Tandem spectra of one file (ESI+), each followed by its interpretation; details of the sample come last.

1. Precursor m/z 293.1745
81.0704   6 "C6H9+" | 95.0860   7 "C7H11+" | 107.0858   7 "C8H11+" | 109.1013   6 "C8H13+" | 111.0443   10 "C6H7O2+" | 119.0857   7 "C9H11+" | 121.1014   7 | 123.0806   6 | 125.0600   6 "C7H9O2+" | 133.1012   6 | 145.1011   8 | 149.0960   6 | 153.0547   15 "C8H9O3+" | 159.1169   7 "C12H15+" | 163.1117   6 "C11H15O+" | 173.1325   7 "C13H17+" | 181.0495   35 "C9H9O4+" | 191.1066   16 "C12H15O2+" | 195.1012   6 "C11H15O3+ (loss of C6H10O)" | 209.1171   55 "C12H17O3+ (loss of C5H8O)" | 219.1013   12 "C13H15O3+ (loss of C4H10O)" | 233.1537   8 "C15H21O2+ (loss of C2H4O2)" | 237.1120   100 "C13H17O4+ (loss of C4H8)" | 247.1693   10 "C16H23O2+ (loss of CH2O2)" | 261.1485   6 "C16H21O3+ (loss of CH4O)" | 275.1643   13 "C17H23O3+ (loss of H2O)" | 275.2001   17 | 293.1744   15 "C17H25O4+ (precursor)"
-> The ion is C17H25O4+. Estimated probability 1.00. RT = 10.0 min

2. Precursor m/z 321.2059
81.0705   33 "C6H9+" | 93.0704   19 "C7H9+" | 95.0860   31 "C7H11+" | 97.0288   23 "C5H5O2+" | 105.0703   19 "C8H9+" | 107.0859   35 "C8H11+" | 109.1015   29 "C8H13+" | 119.0857   26 "C9H11+" | 121.1014   28 | 133.1012   26 | 145.1011   25 | 147.1169   25 "C11H15+" | 159.1169   22 "C12H15+" | 161.0961   20 | 173.1324   21 "C13H17+" | 191.1431   44 "C13H19O+" | 201.1272   20 "C14H17O+" | 219.1379   92 "C14H19O2+" | 257.1896   18 "C18H25O+ (loss of CH2O2 + H2O)" | 261.1485   22 "C16H21O3+ (loss of C3H8O)" | 261.1852   19 "C17H25O2+ (loss of C2H4O2)" | 275.1660   20 | 275.2016   31 | 289.1809   29 "C18H25O3+ (loss of CH4O)" | 303.1603   42 | 303.1967   37 | 303.2328   20 | 321.2075   100 "C19H29O4+ (precursor)"
-> The ion is C19H29O4+. Estimated probability 1.00. RT = 9.9 min

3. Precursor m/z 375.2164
81.0705   32 "C6H9+" | 93.0703   29 "C7H9+" | 95.0860   36 "C7H11+" | 105.0703   26 "C8H9+" | 107.0859   37 "C8H11+" | 109.0651   28 "C7H9O+" | 109.1017   33 "C8H13+" | 119.0857   36 "C9H11+" | 121.1014   35 | 133.1012   33 | 135.0804   24 | 137.0961   28 "C9H13O+" | 145.1012   34 | 147.1169   23 "C11H15+" | 149.0964   25 | 157.1007   20 "C12H13+" | 159.1170   28 "C12H15+" | 161.0960   26 | 163.1116   24 "C11H15O+" | 171.1173   21 "C13H15+" | 175.1113   23 "C12H15O+" | 213.1282   21 "C15H17O+" | 297.1851   28 "C20H25O2+ (loss of C2H6O3)" | 329.2109   21 | 343.1903   21 | 357.2068   28 | 357.2396   23 | 375.2153   100 "C22H31O5+ (precursor)"
-> Level 3: related to the [M+H-H2O]+ ion of 5-[5-(acetyloxymethyl)-1,2,4a-trimethyl-7-oxo-3,4,8,8a-tetrahydro-2H-naphthalen-1-yl]-3-methylpentanoic acid, CC(=O)OCC1=CC(=O)CC2C1(C)CCC(C)C2(C)CCC(C)CC(=O)O, with +O -H2 (+13.9793 Da). 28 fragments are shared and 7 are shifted. Ion formula C22H31O5+. The formula is firmer than the structure. RT = 9.9 min

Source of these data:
Source given for the study: environmental samples
MS platform: Q Exactive
Preparation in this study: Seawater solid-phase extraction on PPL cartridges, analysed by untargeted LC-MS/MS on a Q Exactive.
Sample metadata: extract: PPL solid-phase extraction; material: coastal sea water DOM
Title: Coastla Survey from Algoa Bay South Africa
